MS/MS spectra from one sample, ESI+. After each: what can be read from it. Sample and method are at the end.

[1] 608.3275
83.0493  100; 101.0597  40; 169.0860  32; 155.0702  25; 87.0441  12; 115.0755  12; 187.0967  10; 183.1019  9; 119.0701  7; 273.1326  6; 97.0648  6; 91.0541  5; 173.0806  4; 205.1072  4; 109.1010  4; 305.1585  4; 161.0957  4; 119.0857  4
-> Ion C28H50NO13+, likely [M+NH4]+ of C28H46O13; structure open. Elutes at 10.1 min.
Assigned peaks: m/z 83.0493 C5H7O+; m/z 87.0441 C4H7O2+; m/z 91.0541 C7H7+; m/z 97.0648 C6H9O+; m/z 101.0597 C5H9O2+; m/z 109.1010 C8H13+; m/z 115.0755 C6H11O2+; m/z 119.0701 C5H11O3+; m/z 155.0702 C8H11O3+; m/z 169.0860 C9H13O3+; m/z 173.0806 C8H13O4+; m/z 183.1019 C10H15O3+; m/z 187.0967 C9H15O4+; m/z 205.1072 C9H17O5+; m/z 273.1326 C13H21O6+

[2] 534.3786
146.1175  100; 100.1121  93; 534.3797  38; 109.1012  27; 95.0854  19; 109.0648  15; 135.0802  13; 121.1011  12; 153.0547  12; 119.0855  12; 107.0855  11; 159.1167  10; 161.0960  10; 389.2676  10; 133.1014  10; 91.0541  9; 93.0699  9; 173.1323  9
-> Ion formula C31H52NO6+; adduct and structure open. Elutes at 10.1 min.
Assigned peaks: m/z 91.0541 C7H7+; m/z 93.0699 C7H9+; m/z 95.0854 C7H11+; m/z 100.1121 C6H14N+; m/z 107.0855 C8H11+; m/z 109.0648 C7H9O+; m/z 109.1012 C8H13+; m/z 119.0855 C9H11+; m/z 121.1011 C9H13+; m/z 133.1014 C10H13+; m/z 135.0802 C9H11O+; m/z 146.1175 C7H16NO2+; m/z 153.0547 C8H9O3+; m/z 159.1167 C12H15+; m/z 161.0960 C11H13O+; m/z 173.1323 C13H17+; m/z 389.2676 C24H37O4+; m/z 534.3797 precursor

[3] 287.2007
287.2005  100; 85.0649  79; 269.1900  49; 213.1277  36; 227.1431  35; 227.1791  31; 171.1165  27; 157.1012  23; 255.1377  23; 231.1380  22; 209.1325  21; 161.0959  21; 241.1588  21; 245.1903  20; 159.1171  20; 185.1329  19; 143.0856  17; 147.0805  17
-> Ion formula C19H27O2+; adduct and structure open. Elutes at 10.2 min.
Assigned peaks: m/z 85.0649 C5H9O+; m/z 143.0856 C11H11+; m/z 147.0805 C10H11O+; m/z 157.1012 C12H13+; m/z 159.1171 C12H15+; m/z 161.0959 C11H13O+; m/z 171.1165 C13H15+; m/z 185.1329 C14H17+; m/z 209.1325 C16H17+; m/z 213.1277 C15H17O+; m/z 227.1431 C16H19O+; m/z 227.1791 C17H23+; m/z 231.1380 C15H19O2+; m/z 241.1588 C17H21O+; m/z 245.1903 C17H25O+; m/z 269.1900 C19H25O+; m/z 287.2005 precursor

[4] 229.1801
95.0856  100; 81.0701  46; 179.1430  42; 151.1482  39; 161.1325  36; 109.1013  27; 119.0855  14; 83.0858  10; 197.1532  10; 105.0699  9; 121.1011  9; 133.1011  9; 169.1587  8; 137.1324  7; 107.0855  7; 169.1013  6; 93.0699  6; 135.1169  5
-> Ion C13H25O3+, likely [M+H]+ of C13H24O3; structure open. Elutes at 10.2 min.
Assigned peaks: m/z 81.0701 C6H9+; m/z 83.0858 C6H11+; m/z 93.0699 C7H9+; m/z 95.0856 C7H11+; m/z 105.0699 C8H9+; m/z 107.0855 C8H11+; m/z 109.1013 C8H13+; m/z 119.0855 C9H11+; m/z 121.1011 C9H13+; m/z 133.1011 C10H13+; m/z 135.1169 C10H15+; m/z 137.1324 C10H17+; m/z 151.1482 C11H19+; m/z 161.1325 C12H17+; m/z 169.1587 C11H21O+; m/z 179.1430 C12H19O+; m/z 197.1532 C12H21O2+

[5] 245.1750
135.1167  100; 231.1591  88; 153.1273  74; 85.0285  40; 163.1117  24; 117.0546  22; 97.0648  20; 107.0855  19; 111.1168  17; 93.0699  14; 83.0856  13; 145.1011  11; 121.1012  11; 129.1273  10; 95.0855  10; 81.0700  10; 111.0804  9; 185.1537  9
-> Ion C13H25O4+, likely [M+H]+ of C13H24O4; structure open. Elutes at 10.2 min.
Assigned peaks: m/z 81.0700 C6H9+; m/z 83.0856 C6H11+; m/z 85.0285 C4H5O2+; m/z 93.0699 C7H9+; m/z 95.0855 C7H11+; m/z 97.0648 C6H9O+; m/z 107.0855 C8H11+; m/z 111.0804 C7H11O+; m/z 111.1168 C8H15+; m/z 117.0546 C5H9O3+; m/z 121.1012 C9H13+; m/z 129.1273 C8H17O+; m/z 135.1167 C10H15+; m/z 145.1011 C11H13+; m/z 153.1273 C10H17O+; m/z 163.1117 C11H15O+; m/z 185.1537 C11H21O2+; m/z 231.1591 C12H23O4+

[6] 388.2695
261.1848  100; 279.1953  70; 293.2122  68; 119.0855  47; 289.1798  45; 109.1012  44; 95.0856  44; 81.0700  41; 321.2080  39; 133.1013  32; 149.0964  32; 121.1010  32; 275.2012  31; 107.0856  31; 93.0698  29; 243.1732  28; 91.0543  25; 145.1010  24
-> Ion C20H38NO6+, likely [M+NH4]+ of C20H34O6; structure open. Elutes at 10.3 min.
Assigned peaks: m/z 81.0700 C6H9+; m/z 91.0543 C7H7+; m/z 93.0698 C7H9+; m/z 95.0856 C7H11+; m/z 107.0856 C8H11+; m/z 109.1012 C8H13+; m/z 119.0855 C9H11+; m/z 121.1010 C9H13+; m/z 133.1013 C10H13+; m/z 145.1010 C11H13+; m/z 149.0964 C10H13O+; m/z 261.1848 C17H25O2+; m/z 275.2012 C18H27O2+; m/z 279.1953 C17H27O3+; m/z 289.1798 C18H25O3+

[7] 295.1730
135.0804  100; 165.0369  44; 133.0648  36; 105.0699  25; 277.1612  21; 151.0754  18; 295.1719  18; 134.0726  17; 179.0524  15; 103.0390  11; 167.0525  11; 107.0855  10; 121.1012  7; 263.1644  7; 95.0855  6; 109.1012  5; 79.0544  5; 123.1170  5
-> Ion formula C17H27O2S+; adduct and structure open. Elutes at 10.3 min.
Assigned peaks: m/z 79.0544 C6H7+; m/z 95.0855 C7H11+; m/z 105.0699 C8H9+; m/z 107.0855 C8H11+; m/z 109.1012 C8H13+; m/z 121.1012 C9H13+; m/z 123.1170 C9H15+; m/z 133.0648 C9H9O+; m/z 134.0726 C9H10O+•; m/z 135.0804 C9H11O+; m/z 151.0754 C9H11O2+; m/z 165.0369 C9H9OS+; m/z 167.0525 C9H11OS+; m/z 179.0524 C10H11OS+; m/z 277.1612 C17H25OS+; m/z 295.1719 precursor

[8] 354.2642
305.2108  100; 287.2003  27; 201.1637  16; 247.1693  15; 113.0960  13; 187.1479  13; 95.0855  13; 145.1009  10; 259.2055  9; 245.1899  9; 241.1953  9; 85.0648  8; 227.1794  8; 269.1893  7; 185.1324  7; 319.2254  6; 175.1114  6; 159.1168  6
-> Ion C20H36NO4+, likely [M+NH4]+ of C20H32O4; structure open. Elutes at 10.4 min.
Assigned peaks: m/z 85.0648 C5H9O+; m/z 95.0855 C7H11+; m/z 113.0960 C7H13O+; m/z 145.1009 C11H13+; m/z 159.1168 C12H15+; m/z 175.1114 C12H15O+; m/z 185.1324 C14H17+; m/z 187.1479 C14H19+; m/z 227.1794 C17H23+; m/z 241.1953 C18H25+; m/z 245.1899 C17H25O+; m/z 259.2055 C18H27O+; m/z 269.1893 C19H25O+; m/z 287.2003 C19H27O2+; m/z 305.2108 C19H29O3+

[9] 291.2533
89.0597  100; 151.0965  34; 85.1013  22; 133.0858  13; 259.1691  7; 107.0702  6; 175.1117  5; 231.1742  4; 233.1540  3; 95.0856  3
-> Ion C16H35O4+, likely [M+H]+ of C16H34O4; structure open. Elutes at 10.4 min.
Assigned peaks: m/z 85.1013 C6H13+; m/z 107.0702 C4H11O3+; m/z 151.0965 C6H15O4+
Structure candidates for C16H34O4 [M+H]+, most likely first: 2-[2-(2-decoxyethoxy)ethoxy]ethanol, CCCCCCCCCCOCCOCCOCCO, p=0.30; 2-[2-[2-(8-methylnonoxy)ethoxy]ethoxy]ethanol, CC(C)CCCCCCCOCCOCCOCCO, p=0.16; 2-[2-[2-(7-methylnonoxy)ethoxy]ethoxy]ethanol, CCC(C)CCCCCCOCCOCCOCCO, p=0.06; 2-[2-[2-(3-methylnonoxy)ethoxy]ethoxy]ethanol, CCCCCCC(C)CCOCCOCCOCCO, p=0.06; something else, p=0.42

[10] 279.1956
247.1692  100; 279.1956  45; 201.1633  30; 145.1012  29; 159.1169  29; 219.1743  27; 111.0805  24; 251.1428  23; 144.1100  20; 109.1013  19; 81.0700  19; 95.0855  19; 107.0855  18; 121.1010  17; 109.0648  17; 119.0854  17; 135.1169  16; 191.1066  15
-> Ion formula C17H27O3+; adduct and structure open. Elutes at 10.4 min.
Assigned peaks: m/z 81.0700 C6H9+; m/z 95.0855 C7H11+; m/z 107.0855 C8H11+; m/z 109.0648 C7H9O+; m/z 109.1013 C8H13+; m/z 111.0805 C7H11O+; m/z 119.0854 C9H11+; m/z 121.1010 C9H13+; m/z 135.1169 C10H15+; m/z 145.1012 C11H13+; m/z 159.1169 C12H15+; m/z 191.1066 C12H15O2+; m/z 201.1633 C15H21+; m/z 219.1743 C15H23O+; m/z 247.1692 C16H23O2+; m/z 279.1956 precursor

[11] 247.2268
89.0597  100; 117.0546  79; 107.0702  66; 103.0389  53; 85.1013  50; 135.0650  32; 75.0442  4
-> Ion C14H31O3+, likely [M+H]+ of C14H30O3; structure open. Elutes at 10.4 min.
Assigned peaks: m/z 75.0442 C3H7O2+; m/z 85.1013 C6H13+; m/z 107.0702 C4H11O3+
Structure candidates for C14H30O3 [M+H]+, most likely first: 2-(2-decoxyethoxy)ethanol, CCCCCCCCCCOCCOCCO, p=0.38; something else, p=0.62

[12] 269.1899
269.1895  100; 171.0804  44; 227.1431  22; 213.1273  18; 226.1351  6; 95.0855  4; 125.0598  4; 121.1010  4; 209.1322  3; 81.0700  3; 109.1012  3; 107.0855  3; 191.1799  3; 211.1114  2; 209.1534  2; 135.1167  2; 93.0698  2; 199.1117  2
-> Ion formula C19H25O+; adduct and structure open. Elutes at 10.4 min.
Assigned peaks: m/z 81.0700 C6H9+; m/z 93.0698 C7H9+; m/z 95.0855 C7H11+; m/z 107.0855 C8H11+; m/z 109.1012 C8H13+; m/z 121.1010 C9H13+; m/z 135.1167 C10H15+; m/z 171.0804 C12H11O+; m/z 199.1117 C14H15O+; m/z 209.1322 C16H17+; m/z 211.1114 C15H15O+; m/z 213.1273 C15H17O+; m/z 226.1351 C16H18O+•; m/z 227.1431 C16H19O+; m/z 269.1895 precursor
Structure candidates for C19H24O [M+H]+, most likely first: CC1CCCC2(C)C1=CC(=O)c1cc(C(C)C)ccc12, p=0.10; something else, p=0.90

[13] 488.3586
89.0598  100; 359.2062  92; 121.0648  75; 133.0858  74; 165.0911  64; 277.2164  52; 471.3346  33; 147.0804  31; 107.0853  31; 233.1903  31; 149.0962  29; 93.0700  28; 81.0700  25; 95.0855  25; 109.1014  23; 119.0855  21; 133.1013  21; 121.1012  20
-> Ion C26H50NO7+, likely [M+NH4]+ of C26H46O7; structure open. Elutes at 10.4 min.
Assigned peaks: m/z 81.0700 C6H9+; m/z 93.0700 C7H9+; m/z 95.0855 C7H11+; m/z 107.0853 C8H11+; m/z 109.1014 C8H13+; m/z 119.0855 C9H11+; m/z 121.0648 C8H9O+; m/z 121.1012 C9H13+; m/z 133.1013 C10H13+; m/z 147.0804 C10H11O+; m/z 149.0962 C10H13O+; m/z 165.0911 C10H13O2+; m/z 233.1903 C16H25O+; m/z 359.2062 C18H31O7+
Structure candidates for C26H46O7 [M+NH4]+, most likely first: CC(C)(C)CC(C)(C)c1ccc(OCCOCCOCCOCCOCCOCCO)cc1, p=0.51; something else, p=0.49

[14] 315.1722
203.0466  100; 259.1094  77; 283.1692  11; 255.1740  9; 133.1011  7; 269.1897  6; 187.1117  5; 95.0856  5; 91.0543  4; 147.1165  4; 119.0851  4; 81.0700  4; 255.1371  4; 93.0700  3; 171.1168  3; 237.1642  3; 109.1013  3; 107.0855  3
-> Ion C16H28O4P+, likely [M+H]+ of C16H27O4P; structure open. Elutes at 10.5 min.
Assigned peaks: m/z 91.0543 C7H7+; m/z 95.0856 C7H11+; m/z 119.0851 C9H11+; m/z 133.1011 C10H13+; m/z 147.1165 C11H15+; m/z 187.1117 C13H15O+; m/z 203.0466 C8H12O4P+; m/z 259.1094 C12H20O4P+
Structure candidates for C16H27O4P [M+H]+, most likely first: COP(=O)(OC)Oc1ccc(C(C)(C)C)cc1C(C)(C)C (in silico), p=0.19; something else, p=0.81

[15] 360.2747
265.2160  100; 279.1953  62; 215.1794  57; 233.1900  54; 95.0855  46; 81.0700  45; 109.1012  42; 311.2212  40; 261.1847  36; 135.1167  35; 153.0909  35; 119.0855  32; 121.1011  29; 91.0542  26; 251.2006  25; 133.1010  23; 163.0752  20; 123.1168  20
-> Ion formula C19H38NO5+; adduct and structure open. Elutes at 10.5 min.
Assigned peaks: m/z 81.0700 C6H9+; m/z 91.0542 C7H7+; m/z 95.0855 C7H11+; m/z 109.1012 C8H13+; m/z 119.0855 C9H11+; m/z 121.1011 C9H13+; m/z 123.1168 C9H15+; m/z 133.1010 C10H13+; m/z 135.1167 C10H15+; m/z 153.0909 C9H13O2+; m/z 163.0752 C10H11O2+; m/z 215.1794 C16H23+; m/z 233.1900 C16H25O+; m/z 251.2006 C16H27O2+; m/z 261.1847 C17H25O2+; m/z 265.2160 C17H29O2+; m/z 279.1953 C17H27O3+; m/z 311.2212 C18H31O4+

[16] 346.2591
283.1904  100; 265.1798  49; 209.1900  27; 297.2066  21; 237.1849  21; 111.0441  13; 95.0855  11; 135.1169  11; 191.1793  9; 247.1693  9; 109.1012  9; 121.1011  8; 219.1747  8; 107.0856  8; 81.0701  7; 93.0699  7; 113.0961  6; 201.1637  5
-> Ion C18H36NO5+, likely [M+NH4]+ of C18H32O5; structure open. Elutes at 10.5 min.
Assigned peaks: m/z 81.0701 C6H9+; m/z 93.0699 C7H9+; m/z 95.0855 C7H11+; m/z 107.0856 C8H11+; m/z 109.1012 C8H13+; m/z 111.0441 C6H7O2+; m/z 113.0961 C7H13O+; m/z 121.1011 C9H13+; m/z 135.1169 C10H15+; m/z 201.1637 C15H21+; m/z 209.1900 C14H25O+; m/z 219.1747 C15H23O+; m/z 237.1849 C15H25O2+; m/z 247.1693 C16H23O2+; m/z 265.1798 C16H25O3+; m/z 283.1904 C16H27O4+; m/z 297.2066 C17H29O4+

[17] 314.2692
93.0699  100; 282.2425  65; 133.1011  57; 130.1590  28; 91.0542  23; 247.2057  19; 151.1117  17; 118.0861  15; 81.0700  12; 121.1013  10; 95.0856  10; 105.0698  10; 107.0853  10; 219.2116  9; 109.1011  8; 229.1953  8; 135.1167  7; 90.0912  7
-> Ion C18H36NO3+, likely [M+H]+ of C18H35NO3; structure open. Elutes at 10.5 min.
Assigned peaks: m/z 81.0700 C6H9+; m/z 90.0912 C4H12NO+; m/z 91.0542 C7H7+; m/z 93.0699 C7H9+; m/z 95.0856 C7H11+; m/z 105.0698 C8H9+; m/z 107.0853 C8H11+; m/z 109.1011 C8H13+; m/z 118.0861 C5H12NO2+; m/z 121.1013 C9H13+; m/z 130.1590 C8H20N+; m/z 133.1011 C10H13+; m/z 135.1167 C10H15+; m/z 151.1117 C10H15O+; m/z 219.2116 C16H27+; m/z 229.1953 C17H25+; m/z 247.2057 C17H27O+; m/z 282.2425 C17H32NO2+

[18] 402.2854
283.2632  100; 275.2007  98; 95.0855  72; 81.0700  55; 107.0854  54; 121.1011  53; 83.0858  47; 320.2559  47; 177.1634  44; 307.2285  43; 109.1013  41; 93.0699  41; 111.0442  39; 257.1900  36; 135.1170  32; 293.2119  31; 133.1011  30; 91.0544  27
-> Ion C21H40NO6+, likely [M+NH4]+ of C21H36O6; structure open. Elutes at 10.5 min.
Assigned peaks: m/z 81.0700 C6H9+; m/z 83.0858 C6H11+; m/z 91.0544 C7H7+; m/z 93.0699 C7H9+; m/z 95.0855 C7H11+; m/z 107.0854 C8H11+; m/z 109.1013 C8H13+; m/z 111.0442 C6H7O2+; m/z 121.1011 C9H13+; m/z 133.1011 C10H13+; m/z 135.1170 C10H15+; m/z 177.1634 C13H21+; m/z 257.1900 C18H25O+; m/z 275.2007 C18H27O2+; m/z 283.2632 C18H35O2+; m/z 293.2119 C18H29O3+

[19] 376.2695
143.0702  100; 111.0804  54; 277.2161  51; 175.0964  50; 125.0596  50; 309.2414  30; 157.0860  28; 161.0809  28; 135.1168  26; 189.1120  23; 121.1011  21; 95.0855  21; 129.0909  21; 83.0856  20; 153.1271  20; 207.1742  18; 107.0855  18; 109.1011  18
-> Ion C19H38NO6+, likely [M+NH4]+ of C19H34O6; structure open. Class: Fatty Acyls. Elutes at 10.6 min.
Assigned peaks: m/z 83.0856 C6H11+; m/z 95.0855 C7H11+; m/z 107.0855 C8H11+; m/z 109.1011 C8H13+; m/z 111.0804 C7H11O+; m/z 121.1011 C9H13+; m/z 125.0596 C7H9O2+; m/z 129.0909 C7H13O2+; m/z 135.1168 C10H15+; m/z 143.0702 C7H11O3+; m/z 153.1271 C10H17O+; m/z 157.0860 C8H13O3+; m/z 161.0809 C7H13O4+; m/z 175.0964 C8H15O4+; m/z 189.1120 C9H17O4+; m/z 277.2161 C18H29O2+

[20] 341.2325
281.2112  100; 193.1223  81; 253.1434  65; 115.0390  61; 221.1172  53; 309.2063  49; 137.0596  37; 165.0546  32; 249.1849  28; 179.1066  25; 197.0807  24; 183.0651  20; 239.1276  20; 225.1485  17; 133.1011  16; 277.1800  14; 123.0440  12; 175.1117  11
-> Ion C19H33O5+, likely [M+H]+ of C19H32O5; structure open. Elutes at 10.6 min.
Assigned peaks: m/z 115.0390 C5H7O3+; m/z 123.0440 C7H7O2+; m/z 133.1011 C10H13+; m/z 137.0596 C8H9O2+; m/z 165.0546 C9H9O3+; m/z 175.1117 C12H15O+; m/z 179.1066 C11H15O2+; m/z 183.0651 C9H11O4+; m/z 193.1223 C12H17O2+; m/z 197.0807 C10H13O4+; m/z 225.1485 C13H21O3+; m/z 239.1276 C13H19O4+; m/z 249.1849 C16H25O2+; m/z 253.1434 C14H21O4+; m/z 277.1800 C17H25O3+; m/z 281.2112 C17H29O3+; m/z 309.2063 C18H29O4+

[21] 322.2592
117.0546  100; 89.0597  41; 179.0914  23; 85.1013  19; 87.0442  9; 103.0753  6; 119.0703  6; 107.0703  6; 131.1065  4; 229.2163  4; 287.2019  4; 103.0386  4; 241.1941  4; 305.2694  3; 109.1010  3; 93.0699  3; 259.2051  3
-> Ion C16H36NO5+, likely [M+NH4]+ of C16H32O5; structure open. Elutes at 10.6 min.
Assigned peaks: m/z 85.1013 C6H13+; m/z 87.0442 C4H7O2+; m/z 89.0597 C4H9O2+; m/z 103.0753 C5H11O2+; m/z 107.0703 C4H11O3+; m/z 117.0546 C5H9O3+; m/z 119.0703 C5H11O3+; m/z 131.1065 C7H15O2+; m/z 179.0914 C7H15O5+; m/z 229.2163 C14H29O2+

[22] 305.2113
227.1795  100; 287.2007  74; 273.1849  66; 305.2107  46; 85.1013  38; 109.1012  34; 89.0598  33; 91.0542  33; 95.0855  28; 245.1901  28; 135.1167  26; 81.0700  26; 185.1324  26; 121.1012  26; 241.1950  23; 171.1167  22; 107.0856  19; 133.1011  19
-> Ion formula C19H29O3+; adduct and structure open. Elutes at 10.6 min.
Assigned peaks: m/z 81.0700 C6H9+; m/z 85.1013 C6H13+; m/z 91.0542 C7H7+; m/z 95.0855 C7H11+; m/z 107.0856 C8H11+; m/z 109.1012 C8H13+; m/z 121.1012 C9H13+; m/z 133.1011 C10H13+; m/z 135.1167 C10H15+; m/z 171.1167 C13H15+; m/z 185.1324 C14H17+; m/z 227.1795 C17H23+; m/z 241.1950 C18H25+; m/z 245.1901 C17H25O+; m/z 273.1849 C18H25O2+; m/z 287.2007 C19H27O2+; m/z 305.2107 precursor

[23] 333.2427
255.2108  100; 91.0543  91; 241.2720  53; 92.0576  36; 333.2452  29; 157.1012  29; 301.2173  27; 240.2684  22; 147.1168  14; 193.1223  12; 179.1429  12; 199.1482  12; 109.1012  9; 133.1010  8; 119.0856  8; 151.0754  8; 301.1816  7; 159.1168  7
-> Ion formula C21H33O3+; adduct and structure open. Elutes at 10.6 min.
Assigned peaks: m/z 91.0543 C7H7+; m/z 109.1012 C8H13+; m/z 119.0856 C9H11+; m/z 133.1010 C10H13+; m/z 147.1168 C11H15+; m/z 151.0754 C9H11O2+; m/z 157.1012 C12H13+; m/z 159.1168 C12H15+; m/z 179.1429 C12H19O+; m/z 193.1223 C12H17O2+; m/z 199.1482 C15H19+; m/z 255.2108 C19H27+; m/z 333.2452 precursor
Structure candidates, most likely first: COC(=O)C1(C)CCCC2(C)C3CCC4CC3(C=C4CO)CCC12 as [M+H]+, p=0.04; COC1CC2C(=CCC3C(C)(C(=O)O)CCCC23C)C=C1C(C)C as [M+H]+, p=0.04; COC1(C(C)C)C=C2C(O)CC3C(C)(C(=O)O)CCCC3(C)C2CC1 as [M+H-H2O]+, p=0.03; something else, p=0.89

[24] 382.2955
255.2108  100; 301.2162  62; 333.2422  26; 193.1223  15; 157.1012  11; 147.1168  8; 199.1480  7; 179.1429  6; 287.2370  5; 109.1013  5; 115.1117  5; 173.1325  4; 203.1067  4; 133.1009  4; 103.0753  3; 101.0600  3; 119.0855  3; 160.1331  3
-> Ion C22H40NO4+, likely [M+NH4]+ of C22H36O4; structure open. Elutes at 10.6 min.
Assigned peaks: m/z 109.1013 C8H13+; m/z 115.1117 C7H15O+; m/z 147.1168 C11H15+; m/z 157.1012 C12H13+; m/z 173.1325 C13H17+; m/z 179.1429 C12H19O+; m/z 193.1223 C12H17O2+; m/z 199.1480 C15H19+; m/z 255.2108 C19H27+; m/z 287.2370 C20H31O+; m/z 301.2162 C20H29O2+; m/z 333.2422 C21H33O3+

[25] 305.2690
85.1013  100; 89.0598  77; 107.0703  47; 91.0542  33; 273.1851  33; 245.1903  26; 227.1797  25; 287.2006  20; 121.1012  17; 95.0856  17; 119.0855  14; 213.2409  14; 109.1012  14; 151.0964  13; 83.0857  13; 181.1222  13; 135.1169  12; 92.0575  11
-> Ion C17H37O4+, likely [M+H]+ of C17H36O4; structure open. Elutes at 10.7 min.
Assigned peaks: m/z 83.0857 C6H11+; m/z 85.1013 C6H13+; m/z 91.0542 C7H7+; m/z 95.0856 C7H11+; m/z 107.0703 C4H11O3+; m/z 109.1012 C8H13+; m/z 119.0855 C9H11+; m/z 121.1012 C9H13+; m/z 135.1169 C10H15+; m/z 151.0964 C6H15O4+

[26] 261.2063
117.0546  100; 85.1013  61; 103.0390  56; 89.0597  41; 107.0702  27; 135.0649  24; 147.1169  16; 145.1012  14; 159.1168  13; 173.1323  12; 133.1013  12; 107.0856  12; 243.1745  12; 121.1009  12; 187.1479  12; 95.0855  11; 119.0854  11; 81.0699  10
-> Ion C14H29O4+, likely [M+H]+ of C14H28O4; structure open. Elutes at 10.7 min.
Assigned peaks: m/z 81.0699 C6H9+; m/z 85.1013 C6H13+; m/z 95.0855 C7H11+; m/z 103.0390 C4H7O3+; m/z 107.0702 C4H11O3+; m/z 107.0856 C8H11+; m/z 117.0546 C5H9O3+; m/z 119.0854 C9H11+; m/z 121.1009 C9H13+; m/z 133.1013 C10H13+; m/z 135.0649 C5H11O4+; m/z 145.1012 C11H13+; m/z 147.1169 C11H15+; m/z 159.1168 C12H15+; m/z 173.1323 C13H17+

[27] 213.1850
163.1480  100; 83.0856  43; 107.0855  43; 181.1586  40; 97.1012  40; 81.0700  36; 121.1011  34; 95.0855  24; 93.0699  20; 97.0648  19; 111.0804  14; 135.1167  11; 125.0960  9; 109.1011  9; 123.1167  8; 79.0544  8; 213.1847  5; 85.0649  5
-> Ion formula C13H25O2+; adduct and structure open. Elutes at 10.7 min.
Assigned peaks: m/z 79.0544 C6H7+; m/z 81.0700 C6H9+; m/z 83.0856 C6H11+; m/z 85.0649 C5H9O+; m/z 93.0699 C7H9+; m/z 95.0855 C7H11+; m/z 97.0648 C6H9O+; m/z 97.1012 C7H13+; m/z 107.0855 C8H11+; m/z 109.1011 C8H13+; m/z 111.0804 C7H11O+; m/z 123.1167 C9H15+; m/z 125.0960 C8H13O+; m/z 135.1167 C10H15+; m/z 163.1480 C12H19+; m/z 181.1586 C12H21O+; m/z 213.1847 precursor
Structure candidates for C13H26O3 [M+H-H2O]+, most likely first: methyl 5-hydroxydodecanoate, CCCCCCCC(O)CCCC(=O)OC, p=0.07; methyl 10-hydroxydodecanoate, CCC(O)CCCCCCCCC(=O)OC, p=0.05; methyl 4-hydroxydodecanoate, CCCCCCCCC(O)CCC(=O)OC, p=0.03; something else, p=0.85

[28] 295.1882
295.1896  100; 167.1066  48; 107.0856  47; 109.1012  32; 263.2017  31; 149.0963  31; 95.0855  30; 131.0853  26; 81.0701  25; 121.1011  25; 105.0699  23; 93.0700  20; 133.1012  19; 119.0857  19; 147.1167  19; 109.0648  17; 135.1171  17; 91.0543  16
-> Ion C15H28NaO4+, likely [M+Na]+ of C15H28O4; structure open. Another ion of the same compound would help confirm this. Elutes at 10.7 min.
Assigned peaks: m/z 81.0701 C6H9+; m/z 91.0543 C7H7+; m/z 93.0700 C7H9+; m/z 95.0855 C7H11+; m/z 105.0699 C8H9+; m/z 107.0856 C8H11+; m/z 109.0648 C7H9O+; m/z 109.1012 C8H13+; m/z 119.0857 C9H11+; m/z 121.1011 C9H13+; m/z 131.0853 C10H11+; m/z 133.1012 C10H13+; m/z 135.1171 C10H15+; m/z 147.1167 C11H15+; m/z 149.0963 C10H13O+; m/z 167.1066 C10H15O2+; m/z 295.1896 precursor

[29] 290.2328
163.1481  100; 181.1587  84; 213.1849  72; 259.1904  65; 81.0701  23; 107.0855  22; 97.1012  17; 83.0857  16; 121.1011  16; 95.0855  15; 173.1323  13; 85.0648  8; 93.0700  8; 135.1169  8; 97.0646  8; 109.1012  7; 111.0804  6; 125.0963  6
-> Ion formula C15H32NO4+; adduct and structure open. Elutes at 10.7 min.
Assigned peaks: m/z 81.0701 C6H9+; m/z 83.0857 C6H11+; m/z 85.0648 C5H9O+; m/z 93.0700 C7H9+; m/z 95.0855 C7H11+; m/z 97.0646 C6H9O+; m/z 97.1012 C7H13+; m/z 107.0855 C8H11+; m/z 109.1012 C8H13+; m/z 111.0804 C7H11O+; m/z 121.1011 C9H13+; m/z 125.0963 C8H13O+; m/z 135.1169 C10H15+; m/z 163.1481 C12H19+; m/z 173.1323 C13H17+; m/z 181.1587 C12H21O+; m/z 213.1849 C13H25O2+; m/z 259.1904 C14H27O4+

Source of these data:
Source given for the study: environmental samples
Instrument: Q Exactive
Preparation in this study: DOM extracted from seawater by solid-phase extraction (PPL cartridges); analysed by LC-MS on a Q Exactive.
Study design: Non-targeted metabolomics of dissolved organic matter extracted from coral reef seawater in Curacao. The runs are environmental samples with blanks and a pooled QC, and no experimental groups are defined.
Run details: extract: solid-phase extraction (PPL); material: coral reef seawater dissolved organic matter; setting: coral reef; method: Q Exactive LC-MS
Data set: DOM - Curacao Coral Reef
Repository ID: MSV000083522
